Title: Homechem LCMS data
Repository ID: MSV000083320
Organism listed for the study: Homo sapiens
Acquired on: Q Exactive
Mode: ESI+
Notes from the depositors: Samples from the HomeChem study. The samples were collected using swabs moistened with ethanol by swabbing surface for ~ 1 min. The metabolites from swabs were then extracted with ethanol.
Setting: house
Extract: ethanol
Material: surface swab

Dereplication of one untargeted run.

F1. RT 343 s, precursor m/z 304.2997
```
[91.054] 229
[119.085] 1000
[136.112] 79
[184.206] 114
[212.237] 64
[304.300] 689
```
Composition C21H38N+; not identified further. Likely class: Benzene and substituted derivatives. (p = 1.00).
Peaks:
m/z 304.300 C21H38N+ precursor
m/z 212.237 C14H30N+ loss of C7H8
m/z 184.206 C12H26N+
m/z 136.112 C9H14N+
m/z 119.085 C9H11+
m/z 91.054 C7H7+

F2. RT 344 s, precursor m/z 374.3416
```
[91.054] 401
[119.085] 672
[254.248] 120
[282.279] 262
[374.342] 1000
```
C25H44NO+; most likely C25H43NO as [M+H]+. No structure assigned. (p = 0.80).
Peaks:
m/z 374.342 C25H44NO+ precursor
m/z 282.279 C18H36NO+ loss of C7H8
m/z 254.248 C16H32NO+
m/z 119.085 C9H11+
m/z 91.054 C7H7+
Ranked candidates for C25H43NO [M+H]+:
CCCCCCCCCCCCCCCC(=O)NC(C)Cc1ccccc1 (in silico) 18%
CCCCCCCCCCCCCCCC(=O)NCC(C)c1ccccc1 (in silico) 3%
other 79%

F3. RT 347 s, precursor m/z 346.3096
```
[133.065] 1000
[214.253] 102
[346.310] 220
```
Composition C23H40NO+; not identified further. (p = 0.99).
Peaks:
m/z 346.310 C23H40NO+ precursor
m/z 214.253 C14H32N+
m/z 133.065 C9H9O+

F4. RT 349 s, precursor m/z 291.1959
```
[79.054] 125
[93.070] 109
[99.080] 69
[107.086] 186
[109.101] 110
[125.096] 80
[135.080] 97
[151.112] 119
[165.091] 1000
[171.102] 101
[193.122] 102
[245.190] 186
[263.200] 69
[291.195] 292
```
Composition C18H27O3+; not identified further. (p = 1.00).
Peaks:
m/z 291.195 C18H27O3+ precursor
m/z 263.200 C17H27O2+ loss of CO
m/z 245.190 C17H25O+ loss of CH2O2
m/z 193.122 C12H17O2+ loss of C6H10O
m/z 171.102 C9H15O3+
m/z 165.091 C10H13O2+
m/z 151.112 C10H15O+
m/z 135.080 C9H11O+
m/z 125.096 C8H13O+
m/z 109.101 C8H13+
m/z 107.086 C8H11+
m/z 99.080 C6H11O+
m/z 93.070 C7H9+
m/z 79.054 C6H7+

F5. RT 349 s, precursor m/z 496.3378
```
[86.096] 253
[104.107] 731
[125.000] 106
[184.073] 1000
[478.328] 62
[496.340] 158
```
Level 3: LPC 16:0 | C24H50NO7P | [M+H]+.
Peaks:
m/z 496.340 C24H51NO7P+ precursor
m/z 478.328 C24H49NO6P+ loss of H2O
m/z 184.073 C5H15NO4P+
m/z 125.000 C2H6O4P+
m/z 104.107 C5H14NO+
m/z 86.096 C5H12N+

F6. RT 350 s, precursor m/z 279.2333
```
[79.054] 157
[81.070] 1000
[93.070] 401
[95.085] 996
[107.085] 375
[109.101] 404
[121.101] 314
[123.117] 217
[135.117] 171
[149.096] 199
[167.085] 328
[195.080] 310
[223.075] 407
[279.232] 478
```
Composition C18H31O2+; not identified further. (p = 1.00).
Peaks:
m/z 279.232 C18H31O2+ precursor
m/z 149.096 C10H13O+
m/z 135.117 C10H15+
m/z 123.117 C9H15+
m/z 121.101 C9H13+
m/z 109.101 C8H13+
m/z 107.085 C8H11+
m/z 95.085 C7H11+
m/z 93.070 C7H9+
m/z 81.070 C6H9+
m/z 79.054 C6H7+

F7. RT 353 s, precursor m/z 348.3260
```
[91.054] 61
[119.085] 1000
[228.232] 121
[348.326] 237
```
Composition C23H42NO+; not identified further. (p = 1.00).
Peaks:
m/z 348.326 C23H42NO+ precursor
m/z 228.232 C14H30NO+
m/z 119.085 C9H11+
m/z 91.054 C7H7+

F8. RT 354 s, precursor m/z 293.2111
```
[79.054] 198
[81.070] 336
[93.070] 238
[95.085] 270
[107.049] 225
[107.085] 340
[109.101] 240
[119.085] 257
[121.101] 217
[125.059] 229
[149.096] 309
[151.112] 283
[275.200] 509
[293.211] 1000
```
Composition C18H29O3+; not identified further. (p = 0.99).
Peaks:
m/z 293.211 C18H29O3+ precursor
m/z 275.200 C18H27O2+ loss of H2O
m/z 151.112 C10H15O+
m/z 149.096 C10H13O+
m/z 125.059 C7H9O2+
m/z 121.101 C9H13+
m/z 119.085 C9H11+
m/z 109.101 C8H13+
m/z 107.085 C8H11+
m/z 107.049 C7H7O+
m/z 95.085 C7H11+
m/z 93.070 C7H9+
m/z 81.070 C6H9+
m/z 79.054 C6H7+

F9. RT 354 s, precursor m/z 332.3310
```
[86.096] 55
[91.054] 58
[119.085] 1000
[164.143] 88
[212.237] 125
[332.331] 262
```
Composition C23H42N+; not identified further. Likely class: Benzene and substituted derivatives. (p = 1.00).
Peaks:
m/z 332.331 C23H42N+ precursor
m/z 212.237 C14H30N+
m/z 164.143 C11H18N+
m/z 119.085 C9H11+
m/z 91.054 C7H7+
m/z 86.096 C5H12N+

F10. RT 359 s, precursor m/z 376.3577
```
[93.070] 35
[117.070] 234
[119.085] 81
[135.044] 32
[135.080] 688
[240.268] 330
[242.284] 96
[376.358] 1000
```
Composition C25H46NO+; not identified further. Likely class: Benzene and substituted derivatives. Possibly formed in the source. (p = 1.00).
Peaks:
m/z 376.358 C25H46NO+ precursor
m/z 242.284 C16H36N+
m/z 240.268 C16H34N+
m/z 135.080 C9H11O+
m/z 119.085 C9H11+
m/z 117.070 C9H9+
m/z 93.070 C7H9+

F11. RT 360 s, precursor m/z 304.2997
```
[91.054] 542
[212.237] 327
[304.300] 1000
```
[M]+ of C21H38N: Benzododecinium, CCCCCCCCCCCC[N+](C)(C)Cc1ccccc1, or an isomer much like it. Likely class: Benzene and substituted derivatives. (p = 0.97).
Peaks:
m/z 304.300 C21H38N+ precursor
m/z 212.237 C14H30N+ loss of C7H8
m/z 91.054 C7H7+
Ranked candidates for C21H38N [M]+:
Benzododecinium, CCCCCCCCCCCC[N+](C)(C)Cc1ccccc1 97%
other 3%

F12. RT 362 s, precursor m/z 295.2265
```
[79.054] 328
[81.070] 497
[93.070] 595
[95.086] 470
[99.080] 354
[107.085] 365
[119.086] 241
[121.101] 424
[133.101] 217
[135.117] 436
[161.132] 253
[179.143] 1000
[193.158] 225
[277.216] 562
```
C18H31O3+; most likely C18H30O3 as [M+H]+. No structure assigned. (p = 0.93).
Peaks:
m/z 277.216 C18H29O2+ loss of H2O
m/z 193.158 C13H21O+
m/z 179.143 C12H19O+
m/z 161.132 C12H17+
m/z 135.117 C10H15+
m/z 133.101 C10H13+
m/z 121.101 C9H13+
m/z 119.086 C9H11+
m/z 107.085 C8H11+
m/z 99.080 C6H11O+
m/z 95.086 C7H11+
m/z 93.070 C7H9+
m/z 81.070 C6H9+
m/z 79.054 C6H7+

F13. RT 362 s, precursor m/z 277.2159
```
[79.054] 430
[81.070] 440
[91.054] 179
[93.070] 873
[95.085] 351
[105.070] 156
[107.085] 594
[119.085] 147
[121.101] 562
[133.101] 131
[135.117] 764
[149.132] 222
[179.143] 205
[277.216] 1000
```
Composition C18H29O2+; not identified further. (p = 1.00).
Peaks:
m/z 277.216 C18H29O2+ precursor
m/z 179.143 C12H19O+ loss of C6H10O
m/z 149.132 C11H17+
m/z 135.117 C10H15+
m/z 133.101 C10H13+
m/z 121.101 C9H13+
m/z 119.085 C9H11+
m/z 107.085 C8H11+
m/z 105.070 C8H9+
m/z 95.085 C7H11+
m/z 93.070 C7H9+
m/z 91.054 C7H7+
m/z 81.070 C6H9+
m/z 79.054 C6H7+

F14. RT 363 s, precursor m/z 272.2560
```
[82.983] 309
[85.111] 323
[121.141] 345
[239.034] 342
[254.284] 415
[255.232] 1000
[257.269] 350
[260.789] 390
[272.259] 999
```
Unassigned.

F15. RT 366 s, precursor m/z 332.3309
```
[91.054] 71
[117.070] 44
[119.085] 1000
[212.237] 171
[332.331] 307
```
Composition C23H42N+; not identified further. Likely class: Benzene and substituted derivatives. (p = 1.00).
Peaks:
m/z 332.331 C23H42N+ precursor
m/z 212.237 C14H30N+
m/z 119.085 C9H11+
m/z 117.070 C9H9+
m/z 91.054 C7H7+

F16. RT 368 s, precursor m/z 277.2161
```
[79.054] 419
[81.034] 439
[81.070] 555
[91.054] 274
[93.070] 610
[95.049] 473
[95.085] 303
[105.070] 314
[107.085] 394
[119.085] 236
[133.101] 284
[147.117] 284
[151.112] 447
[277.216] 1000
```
Composition C18H29O2+; not identified further. (p = 1.00).
Peaks:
m/z 277.216 C18H29O2+ precursor
m/z 151.112 C10H15O+
m/z 147.117 C11H15+
m/z 133.101 C10H13+
m/z 119.085 C9H11+
m/z 107.085 C8H11+
m/z 105.070 C8H9+
m/z 95.085 C7H11+
m/z 95.049 C6H7O+
m/z 93.070 C7H9+
m/z 91.054 C7H7+
m/z 81.070 C6H9+
m/z 81.034 C5H5O+
m/z 79.054 C6H7+

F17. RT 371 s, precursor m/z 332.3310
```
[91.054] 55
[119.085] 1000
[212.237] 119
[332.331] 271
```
Composition C23H42N+; not identified further. Likely class: Benzene and substituted derivatives. (p = 1.00).
Peaks:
m/z 332.331 C23H42N+ precursor
m/z 212.237 C14H30N+
m/z 119.085 C9H11+
m/z 91.054 C7H7+

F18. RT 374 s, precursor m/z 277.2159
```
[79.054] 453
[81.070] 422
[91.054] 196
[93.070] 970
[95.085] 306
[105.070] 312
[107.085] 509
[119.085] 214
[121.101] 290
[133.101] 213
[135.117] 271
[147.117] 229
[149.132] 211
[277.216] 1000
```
Composition C18H29O2+; not identified further. (p = 1.00).
Peaks:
m/z 277.216 C18H29O2+ precursor
m/z 149.132 C11H17+
m/z 147.117 C11H15+
m/z 135.117 C10H15+
m/z 133.101 C10H13+
m/z 121.101 C9H13+
m/z 119.085 C9H11+
m/z 107.085 C8H11+
m/z 105.070 C8H9+
m/z 95.085 C7H11+
m/z 93.070 C7H9+
m/z 91.054 C7H7+
m/z 81.070 C6H9+
m/z 79.054 C6H7+

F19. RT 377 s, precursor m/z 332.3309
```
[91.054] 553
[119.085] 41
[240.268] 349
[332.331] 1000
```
[M]+ of C23H42N: Benzyl-dimethyl-tetradecylammonium, CCCCCCCCCCCCCC[N+](C)(C)Cc1ccccc1, or an isomer much like it. Likely class: Benzene and substituted derivatives. (p = 0.99).
Peaks:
m/z 332.331 C23H42N+ precursor
m/z 240.268 C16H34N+ loss of C7H8
m/z 119.085 C9H11+
m/z 91.054 C7H7+
Ranked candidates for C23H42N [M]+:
Benzyl-dimethyl-tetradecylammonium, CCCCCCCCCCCCCC[N+](C)(C)Cc1ccccc1 99%
other 1%

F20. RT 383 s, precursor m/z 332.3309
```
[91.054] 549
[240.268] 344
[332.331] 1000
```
[M]+ of C23H42N: Benzyl-dimethyl-tetradecylammonium, CCCCCCCCCCCCCC[N+](C)(C)Cc1ccccc1, or an isomer much like it. (p = 0.99).
Peaks:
m/z 332.331 C23H42N+ precursor
m/z 240.268 C16H34N+ loss of C7H8
m/z 91.054 C7H7+
Ranked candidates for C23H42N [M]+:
Benzyl-dimethyl-tetradecylammonium, CCCCCCCCCCCCCC[N+](C)(C)Cc1ccccc1 99%
other 1%

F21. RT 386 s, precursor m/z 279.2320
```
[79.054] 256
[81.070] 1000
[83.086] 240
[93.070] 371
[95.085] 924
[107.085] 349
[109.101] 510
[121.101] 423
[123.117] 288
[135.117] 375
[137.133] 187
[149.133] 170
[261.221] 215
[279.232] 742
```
Composition C18H31O2+; not identified further. Likely class: Fatty Acyls. (p = 1.00).
Peaks:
m/z 279.232 C18H31O2+ precursor
m/z 261.221 C18H29O+ loss of H2O
m/z 149.133 C11H17+
m/z 137.133 C10H17+
m/z 135.117 C10H15+
m/z 123.117 C9H15+
m/z 121.101 C9H13+
m/z 109.101 C8H13+
m/z 107.085 C8H11+
m/z 95.085 C7H11+
m/z 93.070 C7H9+
m/z 83.086 C6H11+
m/z 81.070 C6H9+
m/z 79.054 C6H7+

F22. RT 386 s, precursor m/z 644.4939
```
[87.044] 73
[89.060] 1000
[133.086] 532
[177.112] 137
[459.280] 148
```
C32H70NO11+; most likely C32H66O11 as [M+NH4]+. No structure assigned. (p = 0.90).
Peaks:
m/z 459.280 C20H43O11+
m/z 177.112 C8H17O4+
m/z 133.086 C6H13O3+
m/z 89.060 C4H9O2+
m/z 87.044 C4H7O2+
Ranked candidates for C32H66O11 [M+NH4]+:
CCCCCCCCCCCCOCCOCCOCCOCCOCCOCCOCCOCCOCCOCCO 37%
CC(C)CC(C)CC(CC(C)C)OCCOCCOCCOCCOCCOCCOCCOCCOCCOCCO 6%
CCCCCCCCCCC(C)OCCOCCOCCOCCOCCOCCOCCOCCOCCOCCO (in silico) 4%
other 53%

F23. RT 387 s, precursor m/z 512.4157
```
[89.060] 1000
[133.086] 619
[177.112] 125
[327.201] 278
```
C26H58NO8+; most likely C26H54O8 as [M+NH4]+. No structure assigned. Likely class: Organooxygen compounds. (p = 0.96).
Peaks:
m/z 327.201 C14H31O8+
m/z 177.112 C8H17O4+
m/z 133.086 C6H13O3+
m/z 89.060 C4H9O2+
Ranked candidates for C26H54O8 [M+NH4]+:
Dodecylheptaglycol, CCCCCCCCCCCCOCCOCCOCCOCCOCCOCCOCCO 30%
CCCCCCCCCCC(C)OCCOCCOCCOCCOCCOCCOCCO (in silico) 5%
other 65%

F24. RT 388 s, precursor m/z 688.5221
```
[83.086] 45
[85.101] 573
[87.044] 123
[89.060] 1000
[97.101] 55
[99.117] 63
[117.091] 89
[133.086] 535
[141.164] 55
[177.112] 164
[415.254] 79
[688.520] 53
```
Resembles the [M+NH4]+ spectrum of Polidocanol (CCCCCCCCCCCCOCCOCCOCCOCCOCCOCCOCCOCCOCCO, m/z 600.4681); the precursor differs by +C4H8O2. That gives C34H70O12 ([M+NH4]+). The formula is firmer than the structure.
Peaks:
m/z 688.520 C34H74NO12+ precursor
m/z 415.254 C18H39O10+
m/z 177.112 C8H17O4+
m/z 133.086 C6H13O3+
m/z 117.091 C6H13O2+
m/z 99.117 C7H15+
m/z 97.101 C7H13+
m/z 89.060 C4H9O2+
m/z 87.044 C4H7O2+
m/z 85.101 C6H13+
m/z 83.086 C6H11+

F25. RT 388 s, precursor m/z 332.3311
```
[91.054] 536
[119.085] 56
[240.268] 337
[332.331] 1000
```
[M]+ of C23H42N: Benzyl-dimethyl-tetradecylammonium, CCCCCCCCCCCCCC[N+](C)(C)Cc1ccccc1, or an isomer much like it. Likely class: Benzene and substituted derivatives. (p = 0.99).
Peaks:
m/z 332.331 C23H42N+ precursor
m/z 240.268 C16H34N+ loss of C7H8
m/z 119.085 C9H11+
m/z 91.054 C7H7+
Ranked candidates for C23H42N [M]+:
Benzyl-dimethyl-tetradecylammonium, CCCCCCCCCCCCCC[N+](C)(C)Cc1ccccc1 99%
other 1%

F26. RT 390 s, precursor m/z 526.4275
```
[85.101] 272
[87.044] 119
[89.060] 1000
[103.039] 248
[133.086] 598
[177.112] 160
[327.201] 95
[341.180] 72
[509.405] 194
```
C27H60NO8+; most likely C27H56O8 as [M+NH4]+. No structure assigned. Likely class: Organooxygen compounds. (p = 0.94).
Peaks:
m/z 509.405 C27H57O8+ loss of NH3
m/z 327.201 C14H31O8+
m/z 103.039 C4H7O3+
m/z 87.044 C4H7O2+
m/z 85.101 C6H13+
Ranked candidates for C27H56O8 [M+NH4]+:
CCCCCCCCCCCCCOCCOCCOCCOCCOCCOCCOCCO 19%
CCCCCCCCCCCC(C)OCCOCCOCCOCCOCCOCCOCCO (in silico) 10%
other 71%

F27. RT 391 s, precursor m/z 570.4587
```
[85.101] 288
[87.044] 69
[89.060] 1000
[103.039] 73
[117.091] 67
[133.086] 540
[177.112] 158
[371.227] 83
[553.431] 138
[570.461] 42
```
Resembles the [M+NH4]+ spectrum of Polidocanol (CCCCCCCCCCCCOCCOCCOCCOCCOCCOCCOCCOCCOCCO, m/z 600.4681); the precursor differs by -CH2O. Likely C29H60O9, observed as [M+NH4]+. The link is tentative.
Peaks:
m/z 570.461 C29H64NO9+ precursor
m/z 553.431 C29H61O9+ loss of NH3
m/z 371.227 C16H35O9+
m/z 177.112 C8H17O4+
m/z 133.086 C6H13O3+
m/z 117.091 C6H13O2+
m/z 89.060 C4H9O2+
m/z 87.044 C4H7O2+
m/z 85.101 C6H13+

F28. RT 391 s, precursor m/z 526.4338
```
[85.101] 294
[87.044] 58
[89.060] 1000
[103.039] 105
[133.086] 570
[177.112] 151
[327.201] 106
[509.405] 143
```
C27H60NO8+; most likely C27H56O8 as [M+NH4]+. No structure assigned. Likely class: Organooxygen compounds. (p = 0.96).
Peaks:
m/z 509.405 C27H57O8+ loss of NH3
m/z 327.201 C14H31O8+
m/z 103.039 C4H7O3+
m/z 87.044 C4H7O2+
m/z 85.101 C6H13+
Ranked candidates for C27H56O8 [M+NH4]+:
CCCCCCCCCCCCCOCCOCCOCCOCCOCCOCCOCCO 19%
CCCCCCCCCCCC(C)OCCOCCOCCOCCOCCOCCOCCO (in silico) 10%
other 71%

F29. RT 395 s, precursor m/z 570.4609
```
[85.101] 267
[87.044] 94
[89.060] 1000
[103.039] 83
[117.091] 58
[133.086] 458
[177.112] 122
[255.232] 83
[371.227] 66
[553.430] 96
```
C29H64NO9+; most likely C29H60O9 as [M+NH4]+. No structure assigned. Likely class: Organooxygen compounds. (p = 0.98).
Peaks:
m/z 553.430 C29H61O9+ loss of NH3
m/z 371.227 C16H35O9+
m/z 255.232 C16H31O2+
m/z 177.112 C8H17O4+
m/z 133.086 C6H13O3+
m/z 117.091 C6H13O2+
m/z 103.039 C4H7O3+
m/z 89.060 C4H9O2+
m/z 87.044 C4H7O2+
m/z 85.101 C6H13+
Ranked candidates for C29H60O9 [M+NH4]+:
CCCCCCCCCCCCCOCCOCCOCCOCCOCCOCCOCCOCCO 30%
CC(C)CCCCCCCCCCOCCOCCOCCOCCOCCOCCOCCOCCO 7%
other 63%

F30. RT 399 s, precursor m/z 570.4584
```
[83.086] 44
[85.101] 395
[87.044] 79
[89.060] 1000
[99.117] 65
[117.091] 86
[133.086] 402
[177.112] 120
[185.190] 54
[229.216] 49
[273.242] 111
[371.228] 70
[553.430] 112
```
C29H64NO9+; most likely C29H60O9 as [M+NH4]+. No structure assigned. Likely class: Organooxygen compounds. (p = 0.99).
Peaks:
m/z 553.430 C29H61O9+ loss of NH3
m/z 371.228 C16H35O9+
m/z 273.242 C16H33O3+
m/z 229.216 C14H29O2+
m/z 185.190 C12H25O+
m/z 177.112 C8H17O4+
m/z 133.086 C6H13O3+
m/z 117.091 C6H13O2+
m/z 99.117 C7H15+
m/z 89.060 C4H9O2+
m/z 87.044 C4H7O2+
m/z 85.101 C6H13+
m/z 83.086 C6H11+

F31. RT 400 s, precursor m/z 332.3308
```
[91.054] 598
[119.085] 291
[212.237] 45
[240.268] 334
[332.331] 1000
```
Composition C23H42N+; not identified further. (p = 1.00).
Peaks:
m/z 332.331 C23H42N+ precursor
m/z 240.268 C16H34N+ loss of C7H8
m/z 212.237 C14H30N+
m/z 119.085 C9H11+
m/z 91.054 C7H7+

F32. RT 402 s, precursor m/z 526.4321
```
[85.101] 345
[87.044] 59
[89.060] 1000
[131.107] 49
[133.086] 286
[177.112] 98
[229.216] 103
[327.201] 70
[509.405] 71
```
C27H60NO8+; most likely C27H56O8 as [M+NH4]+. No structure assigned. (p = 0.93).
Peaks:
m/z 509.405 C27H57O8+ loss of NH3
m/z 327.201 C14H31O8+
m/z 229.216 C14H29O2+
m/z 131.107 C7H15O2+
m/z 87.044 C4H7O2+
m/z 85.101 C6H13+
Ranked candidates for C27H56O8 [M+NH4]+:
CCCCCCCCCCCCCOCCOCCOCCOCCOCCOCCOCCO 19%
CCCCCCCCCCCC(C)OCCOCCOCCOCCOCCOCCOCCO (in silico) 10%
other 71%

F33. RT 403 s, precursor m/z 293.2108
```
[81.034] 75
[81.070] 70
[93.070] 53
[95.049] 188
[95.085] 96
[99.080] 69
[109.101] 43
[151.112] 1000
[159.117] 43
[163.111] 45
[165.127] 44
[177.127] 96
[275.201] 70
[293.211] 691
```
Composition C18H29O3+; not identified further. (p = 1.00).
Peaks:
m/z 293.211 C18H29O3+ precursor
m/z 275.201 C18H27O2+ loss of H2O
m/z 177.127 C12H17O+
m/z 165.127 C11H17O+
m/z 163.111 C11H15O+
m/z 159.117 C12H15+
m/z 151.112 C10H15O+
m/z 109.101 C8H13+
m/z 99.080 C6H11O+
m/z 95.085 C7H11+
m/z 95.049 C6H7O+
m/z 93.070 C7H9+
m/z 81.070 C6H9+
m/z 81.034 C5H5O+
